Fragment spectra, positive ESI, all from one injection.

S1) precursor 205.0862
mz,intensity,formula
105.0700,4,C8H9+
119.0856,3,C9H11+
121.0649,3,C8H9O+
131.0857,5,C10H11+
145.0650,5,C10H9O+
145.1013,5,
147.1169,3,
149.0962,4,C10H13O+
159.0806,10,C11H11O+
159.1170,6,
161.0963,3,C11H13O+
163.0755,4,C10H11O2+
177.0911,7,C11H13O2+
187.0755,14,C12H11O2+
187.1117,8,
187.1480,3,
190.0625,3,C11H10O3+•
205.0862,100,precursor
ID: Ion formula C12H13O3+; adduct and structure open. It comes off at 412 s.

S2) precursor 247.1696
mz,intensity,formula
133.1012,11,C10H13+
135.0805,27,C9H11O+
145.1012,9,C11H13+
149.0962,6,C10H13O+
159.0806,6,C11H11O+
159.1170,5,C12H15+
173.0962,6,C12H13O+
185.1327,5,C14H17+
187.0755,8,
187.1123,5,C13H15O+
187.1482,37,C14H19+
189.1274,7,C13H17O+
201.1638,6,C15H21+
205.1588,32,C14H21O+
215.0703,5,
229.0862,6,
229.1589,11,C16H21O+
247.1690,100,precursor
ID: Ion formula C16H23O2+; adduct and structure open. It comes off at 412 s.

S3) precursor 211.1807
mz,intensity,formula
79.0544,1,
81.0700,1,
96.0807,15,C6H10N+
98.0964,2,
99.0804,14,C6H11O+
113.1072,100,C6H13N2+
211.1805,31,precursor
ID: Ion formula C12H23N2O+; adduct and structure open. It comes off at 413 s.

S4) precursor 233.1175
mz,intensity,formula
81.0701,3,C6H9+
109.0649,5,C7H9O+
145.0649,4,C10H9O+
145.1013,4,C11H13+
159.0807,5,C11H11O+
173.0599,6,C11H9O2+
173.0962,7,C12H13O+
173.1326,4,
175.1118,3,C12H15O+
187.0755,5,C12H11O2+
187.1119,5,C13H15O+
191.0703,4,C11H11O3+
191.1067,5,C12H15O2+
215.0710,5,
215.1069,9,C14H15O2+
215.1425,4,
218.0939,4,C13H14O3+•
233.1173,100,precursor
ID: Ion formula C14H17O3+; adduct and structure open. It comes off at 415 s.

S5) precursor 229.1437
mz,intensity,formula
81.0701,25,C6H9+
91.0543,12,C7H7+
93.0699,5,C7H9+
95.0856,6,C7H11+
97.0648,7,C6H9O+
105.0699,18,C8H9+
107.0856,8,C8H11+
119.0856,16,C9H11+
121.1012,14,C9H13+
123.1168,22,C9H15+
133.1012,7,C10H13+
147.1169,100,C11H15+
157.1013,18,C12H13+
165.1275,46,C11H17O+
175.1118,23,C12H15O+
193.1223,9,C12H17O2+
211.1322,7,
229.1434,94,precursor
ID: C12H20O4, [M+H]+: FA 12:2;O2 or an isomer (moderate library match). It comes off at 416 s.

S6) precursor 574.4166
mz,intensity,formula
75.0444,65,C3H7O2+
87.0441,8,C4H7O2+
91.0391,8,C3H7O3+
97.0649,23,C6H9O+
99.0806,32,C6H11O+
103.0392,12,C4H7O3+
113.0598,34,C6H9O2+
115.0755,84,C6H11O2+
117.0911,61,C6H13O2+
133.0861,100,C6H13O3+
173.1175,70,C9H17O3+
175.1331,16,C9H19O3+
191.1280,55,C9H19O4+
231.1593,8,C12H23O4+
249.1700,25,C12H25O5+
307.2121,16,C15H31O6+
365.2535,8,
557.3914,13,C27H57O11+
ID: Ion C27H60NO11+, likely [M+NH4]+ of C27H56O11; structure open. It comes off at 417 s.

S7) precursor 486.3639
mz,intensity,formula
87.0442,7,C4H7O2+
87.0805,3,
97.0650,3,
99.0805,6,C6H11O+
101.0598,17,C5H9O2+
101.0962,6,C6H13O+
103.0754,89,C5H11O2+
115.0755,21,C6H11O2+
117.0911,100,C6H13O2+
159.1021,2,
161.1173,42,C8H17O3+
175.1330,33,C9H19O3+
219.1593,21,C11H23O4+
233.1750,9,C12H25O4+
237.1699,4,
277.2014,6,
295.2118,5,C14H31O6+
469.3379,11,C23H49O9+
ID: Ion C23H52NO9+, likely [M+NH4]+ of C23H48O9; structure open. It comes off at 419 s.

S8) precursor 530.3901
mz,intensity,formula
85.0648,2,
87.0442,8,C4H7O2+
87.0807,3,
89.0598,53,C4H9O2+
99.0806,3,
101.0598,21,C5H9O2+
101.0962,3,
103.0754,100,C5H11O2+
115.0754,10,C6H11O2+
117.0911,47,C6H13O2+
147.1017,35,C7H15O3+
161.1174,34,C8H17O3+
175.1331,16,C9H19O3+
205.1436,17,C10H21O4+
219.1592,10,C11H23O4+
233.1752,4,C12H25O4+
263.1856,5,C13H27O5+
513.3638,6,C25H53O10+
ID: Ion C25H56NO10+, likely [M+NH4]+ of C25H52O10; structure open. It comes off at 427 s.

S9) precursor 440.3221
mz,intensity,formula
75.0444,2,
81.0702,2,
87.0442,18,C4H7O2+
87.0805,2,
97.0649,17,C6H9O+
99.0805,5,C6H11O+
101.0598,11,C5H9O2+
101.0961,4,C6H13O+
113.0598,2,
115.0755,100,C6H11O2+
117.0911,81,C6H13O2+
131.0705,3,
155.1067,2,
173.1175,10,C9H17O3+
175.1331,29,C9H19O3+
231.1594,6,C12H23O4+
233.1752,8,C12H25O4+
347.2433,2,
ID: Ion C21H46NO8+, likely [M+NH4]+ of C21H42O8; structure open. It comes off at 428 s.
Possible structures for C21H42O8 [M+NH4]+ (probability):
- 13% CC(O)COC(C)COC(C)COC(C)COC(C)COC(C)COCC1CO1 (in silico)
- 87% not listed

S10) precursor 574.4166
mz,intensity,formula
75.0443,45,C3H7O2+
87.0442,16,C4H7O2+
89.0598,82,C4H9O2+
97.0649,18,C6H9O+
99.0805,20,C6H11O+
101.0598,30,C5H9O2+
103.0754,100,C5H11O2+
113.0597,24,C6H9O2+
115.0754,65,C6H11O2+
117.0911,73,C6H13O2+
133.0860,92,C6H13O3+
147.1017,50,C7H15O3+
161.1175,28,C8H17O3+
173.1174,44,C9H17O3+
175.1331,22,C9H19O3+
191.1279,42,C9H19O4+
205.1436,13,C10H21O4+
249.1699,23,C12H25O5+
ID: Ion C27H60NO11+, likely [M+NH4]+ of C27H56O11; structure open. Likely class: Organooxygen compounds. It comes off at 430 s.

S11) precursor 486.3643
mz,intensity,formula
81.0702,3,
87.0442,7,C4H7O2+
89.0599,6,C4H9O2+
97.0650,4,
99.0806,3,
101.0598,16,C5H9O2+
101.0964,3,
103.0755,100,C5H11O2+
115.0755,13,C6H11O2+
117.0911,35,C6H13O2+
127.0755,3,
133.0862,3,
161.1174,37,C8H17O3+
175.1332,12,C9H19O3+
219.1595,12,C11H23O4+
233.1752,5,C12H25O4+
277.2018,3,
469.3387,6,C23H49O9+
ID: Ion C23H52NO9+, likely [M+NH4]+ of C23H48O9; structure open. It comes off at 432 s.

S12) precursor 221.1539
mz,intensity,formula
95.0492,69,C6H7O+
105.0699,26,C8H9+
107.0855,20,C8H11+
119.0856,40,C9H11+
121.1012,27,C9H13+
123.0804,24,C8H11O+
133.1012,29,C10H13+
145.1012,19,C11H13+
159.1169,24,C12H15+
161.0962,24,C11H13O+
161.1325,50,C12H17+
163.1118,40,C11H15O+
175.1118,19,C12H15O+
175.1481,21,C13H19+
185.1325,26,C14H17+
203.0702,23,
203.1431,58,C14H19O+
221.1532,100,precursor
ID: Ion formula C14H21O2+; adduct and structure open. It comes off at 432 s.

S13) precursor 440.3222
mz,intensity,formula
75.0443,2,
87.0442,2,
87.0805,2,
97.0649,17,C6H9O+
99.0805,3,
101.0598,2,
101.0962,4,
115.0755,100,C6H11O2+
117.0910,63,C6H13O2+
155.1066,1,
173.1174,8,C9H17O3+
175.1330,22,C9H19O3+
191.1278,1,
231.1592,7,C12H23O4+
233.1749,7,C12H25O4+
289.2010,2,
347.2430,2,
440.3266,1,precursor
ID: Ion C21H46NO8+, likely [M+NH4]+ of C21H42O8; structure open. It comes off at 433 s.
Possible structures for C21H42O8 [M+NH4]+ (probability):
- 13% CC(O)COC(C)COC(C)COC(C)COC(C)COC(C)COCC1CO1 (in silico)
- 87% not listed

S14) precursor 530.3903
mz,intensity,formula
81.0701,2,
87.0442,11,C4H7O2+
89.0598,100,C4H9O2+
97.0651,2,
99.0805,3,
101.0598,13,C5H9O2+
103.0755,35,C5H11O2+
107.0703,2,
115.0755,8,C6H11O2+
117.0911,23,C6H13O2+
147.1017,57,C7H15O3+
161.1173,10,C8H17O3+
175.1331,7,C9H19O3+
205.1437,17,C10H21O4+
219.1589,4,
233.1738,3,
263.1852,4,
513.3646,3,
ID: Ion C25H56NO10+, likely [M+NH4]+ of C25H52O10; structure open. It comes off at 433 s.

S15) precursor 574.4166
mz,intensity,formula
75.0444,14,C3H7O2+
87.0442,9,C4H7O2+
89.0599,81,C4H9O2+
97.0648,8,C6H9O+
99.0805,10,C6H11O+
101.0598,14,C5H9O2+
103.0755,34,C5H11O2+
115.0755,29,C6H11O2+
117.0911,100,C6H13O2+
133.0860,72,C6H13O3+
147.1017,24,C7H15O3+
161.1174,11,C8H17O3+
173.1176,15,C9H17O3+
175.1331,35,C9H19O3+
191.1279,26,C9H19O4+
233.1747,12,C12H25O4+
249.1700,8,C12H25O5+
556.3021,8,
ID: Ion C27H60NO11+, likely [M+NH4]+ of C27H56O11; structure open. It comes off at 436 s.
Possible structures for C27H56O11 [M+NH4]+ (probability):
- 10% CC(CO)OCC(C)OCC(C)OCC(C)OCC(C)OCC(C)OCC(C)OCCOCCOCCO (in silico)
- 90% not listed

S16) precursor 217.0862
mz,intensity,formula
107.0492,2,
117.0699,2,
119.0856,2,
128.0621,2,
129.0699,3,C10H9+
143.0857,6,C11H11+
145.0648,12,C10H9O+
147.0805,36,C10H11O+
149.0598,13,C9H9O2+
153.0699,2,
157.0649,26,C11H9O+
171.0805,41,C12H11O+
173.0598,3,C11H9O2+
175.0754,25,C11H11O2+
181.0640,3,C13H9O+
184.0520,2,
199.0754,64,C13H11O2+
217.0861,100,precursor
ID: Ion C13H13O3+, likely [M+H]+ of C13H12O3; structure open. It comes off at 438 s.

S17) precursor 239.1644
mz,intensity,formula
95.0492,80,C6H7O+
105.0336,45,
105.0699,22,C8H9+
113.0597,98,C6H9O2+
119.0856,53,C9H11+
121.1012,57,C9H13+
133.1012,27,C10H13+
143.0856,22,C11H11+
145.1012,42,C11H13+
159.1169,31,C12H15+
161.1325,25,C12H17+
163.0754,37,
163.1118,37,C11H15O+
175.1482,24,C13H19+
179.1067,32,C11H15O2+
185.1325,49,C14H17+
203.1432,100,C14H19O+
221.1536,46,C14H21O2+
ID: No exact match. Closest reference: 7-methylidene-10-oxo-4-propan-2-ylundec-5-enoic acid, C=C(C=CC(CCC(=O)O)C(C)C)CCC(C)=O ([M+H]+ 253.1798), shifted by -14.0157 (-CH2). That gives C14H22O3 ([M+H]+). Most simply one CH2 fewer (demethylated form or lower homolog), position undetermined. The scaffold is a hypothesis. It comes off at 440 s.

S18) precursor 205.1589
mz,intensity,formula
93.0699,25,C7H9+
95.0855,18,C7H11+
105.0699,24,C8H9+
107.0855,33,C8H11+
109.1012,22,C8H13+
119.0856,25,C9H11+
121.1012,19,C9H13+
131.0856,37,C10H11+
133.1012,19,C10H13+
135.1168,70,C10H15+
145.1012,47,C11H13+
147.1168,47,C11H15+
149.0961,16,C10H13O+
159.0805,17,
159.1169,32,C12H15+
187.0751,29,
187.1481,66,C14H19+
205.1587,100,precursor
ID: Ion formula C14H21O+; adduct and structure open. It comes off at 441 s.

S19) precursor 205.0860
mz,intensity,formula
81.0701,12,C6H9+
93.0699,11,C7H9+
95.0855,10,
105.0699,10,C8H9+
107.0855,15,C8H11+
119.0855,9,C9H11+
121.1012,10,C9H13+
131.0855,20,C10H11+
133.1012,8,C10H13+
135.0805,8,C9H11O+
135.1168,18,
145.1012,29,
147.1169,16,
149.0961,12,C10H13O+
159.1169,13,
187.0752,11,C12H11O2+
187.1481,26,
205.0860,100,precursor
ID: Ion formula C12H13O3+; adduct and structure open. It comes off at 443 s.

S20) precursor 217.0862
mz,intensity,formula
81.0700,3,C6H9+
107.0491,4,C7H7O+
109.0648,5,C7H9O+
129.0699,4,C10H9+
143.0856,8,C11H11+
145.0648,9,C10H9O+
147.0804,31,C10H11O+
149.0598,10,C9H9O2+
157.0649,22,C11H9O+
157.1010,5,
159.1168,6,
171.0805,34,C12H11O+
171.1163,4,
175.0754,23,C11H11O2+
189.0908,7,C12H13O2+
199.0753,54,C13H11O2+
199.1118,5,
217.0861,100,precursor
ID: Ion C13H13O3+, likely [M+H]+ of C13H12O3; structure open. It comes off at 444 s.

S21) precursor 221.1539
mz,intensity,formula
95.0491,86,C6H7O+
105.0699,26,C8H9+
107.0855,18,C8H11+
119.0856,52,C9H11+
121.1012,25,C9H13+
133.1012,26,C10H13+
143.0855,14,C11H11+
145.1011,16,C11H13+
157.1013,13,C12H13+
159.1169,34,C12H15+
161.0961,25,C11H13O+
161.1325,51,C12H17+
163.1117,24,C11H15O+
175.1118,20,C12H15O+
175.1480,19,C13H19+
185.1325,27,C14H17+
203.1431,72,C14H19O+
221.1534,100,precursor
ID: Ion formula C14H21O2+; adduct and structure open. It comes off at 444 s.

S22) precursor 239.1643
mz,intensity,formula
93.0699,17,C7H9+
95.0491,81,C6H7O+
105.0699,19,C8H9+
109.1012,14,C8H13+
113.0597,100,C6H9O2+
119.0856,50,C9H11+
121.1012,51,C9H13+
133.1012,18,C10H13+
143.0856,20,C11H11+
145.1012,37,C11H13+
157.1013,18,C12H13+
159.1169,29,C12H15+
161.1325,21,C12H17+
163.1117,37,C11H15O+
175.1481,22,C13H19+
185.1325,50,C14H17+
203.1431,100,C14H19O+
221.1537,43,C14H21O2+
ID: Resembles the [M+H]+ spectrum of 7-methylidene-10-oxo-4-propan-2-ylundec-5-enoic acid (C=C(C=CC(CCC(=O)O)C(C)C)CCC(C)=O, m/z 253.1798); the precursor differs by -CH2. Likely C14H22O3, observed as [M+H]+. Likely change: one CH2 fewer (demethylated form or lower homolog). The link is tentative. It comes off at 445 s.

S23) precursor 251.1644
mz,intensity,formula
105.0699,8,C8H9+
107.0855,7,C8H11+
123.0804,8,C8H11O+
133.1012,15,C10H13+
145.1012,10,C11H13+
147.1169,12,C11H15+
157.1013,17,C12H13+
163.1118,8,C11H15O+
173.0962,51,C12H13O+
173.1323,12,C13H17+
175.1118,100,C12H15O+
187.1480,7,C14H19+
191.1430,11,C13H19O+
193.1223,8,C12H17O2+
205.1588,9,C14H21O+
207.0805,9,
215.1433,26,C15H19O+
233.1539,40,C15H21O2+
ID: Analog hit: parthenolide | C=C1C(=O)OC2C1CCC(C)=CCCC1(C)OC21 | [M+H]+ | delta +2.0157 | +H2. So [M+H]+ of C15H22O3. The link is tentative. It comes off at 446 s.

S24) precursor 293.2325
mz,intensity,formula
81.0701,11,C6H9+
83.0857,35,C6H11+
93.0700,9,C7H9+
95.0856,10,C7H11+
101.0962,98,C6H13O+
107.0856,9,C8H11+
117.0911,100,C6H13O2+
119.0857,9,C9H11+
159.1175,9,C12H15+
159.1379,15,C9H19O2+
175.1337,9,C9H19O3+
215.1070,9,
229.1591,10,
275.0692,12,
275.1300,10,
275.1658,19,
275.2251,14,
293.2321,48,precursor
ID: Ion C15H33O5+, likely [M+H]+ of C15H32O5; structure open. It comes off at 447 s.

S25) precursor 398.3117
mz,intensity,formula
87.0441,9,C4H7O2+
87.0806,62,C5H11O+
89.0598,31,C4H9O2+
99.0805,9,C6H11O+
101.0598,12,C5H9O2+
101.0961,13,C6H13O+
103.0754,70,C5H11O2+
115.0755,13,C6H11O2+
117.0911,85,C6H13O2+
131.1068,100,C7H15O2+
143.1068,33,C8H15O2+
145.1224,31,C8H17O2+
147.1016,11,C7H15O3+
161.1174,15,C8H17O3+
175.1330,31,C9H19O3+
189.1487,24,C10H21O3+
233.1750,9,
381.2854,27,C19H41O7+
ID: Ion C19H44NO7+, likely [M+NH4]+ of C19H40O7; structure open. It comes off at 448 s.
Possible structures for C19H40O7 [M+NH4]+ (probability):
- 20% CCCCOCCOCCOCCOCCOCCOCCOCCC
- 80% not listed

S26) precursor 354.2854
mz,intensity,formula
83.0857,19,C6H11+
87.0442,59,C4H7O2+
87.0806,62,C5H11O+
101.0598,9,C5H9O2+
101.0962,72,C6H13O+
103.0754,100,C5H11O2+
117.0911,47,C6H13O2+
131.1065,8,C7H15O2+
145.1224,45,C8H17O2+
154.0499,11,
159.1380,17,C9H19O2+
161.1174,25,C8H17O3+
203.1641,12,
219.1590,10,
237.1689,7,C11H25O5+
273.1854,7,
295.2119,13,C14H31O6+
337.2588,35,C17H37O6+
ID: Ion C17H40NO6+, likely [M+NH4]+ of C17H36O6; structure open. It comes off at 448 s.

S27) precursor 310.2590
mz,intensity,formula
81.0701,3,
83.0858,28,C6H11+
87.0443,5,C4H7O2+
87.0806,7,C5H11O+
95.0856,3,
99.0807,5,C6H11O+
101.0962,100,C6H13O+
105.0337,3,
117.0911,92,C6H13O2+
135.1017,3,
137.0597,3,
159.1381,31,C9H19O2+
175.1331,11,
193.1433,4,C9H21O4+
217.1796,3,
233.1743,4,
251.1856,11,C12H27O5+
293.2326,51,C15H33O5+
ID: Ion C15H36NO5+, likely [M+NH4]+ of C15H32O5; structure open. It comes off at 450 s.
Possible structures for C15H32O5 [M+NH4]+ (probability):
- 16% CC(O)COC(C)COC(C)COC(C)COC(C)C
- 7% CC(C)OCCCOCCCOCCCOCCCO (in silico)
- 4% CCCOCCCOCCCOCCCOCCCO (in silico)
- 73% not listed

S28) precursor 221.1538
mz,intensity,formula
95.0492,100,C6H7O+
105.0699,23,C8H9+
107.0855,13,C8H11+
119.0856,44,C9H11+
121.1012,29,C9H13+
123.0805,12,C8H11O+
133.1012,23,C10H13+
143.0856,11,C11H11+
145.1012,24,C11H13+
147.0805,13,C10H11O+
159.1170,19,C12H15+
161.0962,21,C11H13O+
161.1325,50,C12H17+
163.1118,65,C11H15O+
175.1481,16,C13H19+
185.1325,27,C14H17+
203.1431,51,C14H19O+
221.1532,50,precursor
ID: Ion formula C14H21O2+; adduct and structure open. It comes off at 450 s.

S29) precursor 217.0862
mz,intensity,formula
121.0648,5,C8H9O+
143.0856,8,C11H11+
145.0649,7,C10H9O+
147.0805,20,C10H11O+
149.0599,6,C9H9O2+
157.0650,16,C11H9O+
157.1012,9,
159.1169,11,
161.0962,5,C11H13O+
171.0805,23,C12H11O+
171.1169,7,
175.0754,20,C11H11O2+
175.1113,5,
189.0910,9,C12H13O2+
199.0754,36,C13H11O2+
199.1117,8,
199.1480,5,
217.0863,100,precursor
ID: Ion formula C13H13O3+; adduct and structure open. It comes off at 450 s.

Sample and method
Source given for the study: environmental samples
Acquired on: Q Exactive
Study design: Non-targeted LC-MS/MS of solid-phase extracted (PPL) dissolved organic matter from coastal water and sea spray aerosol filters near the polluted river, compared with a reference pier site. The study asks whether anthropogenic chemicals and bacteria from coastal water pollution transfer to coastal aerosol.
Material: aerosol filter extract
Data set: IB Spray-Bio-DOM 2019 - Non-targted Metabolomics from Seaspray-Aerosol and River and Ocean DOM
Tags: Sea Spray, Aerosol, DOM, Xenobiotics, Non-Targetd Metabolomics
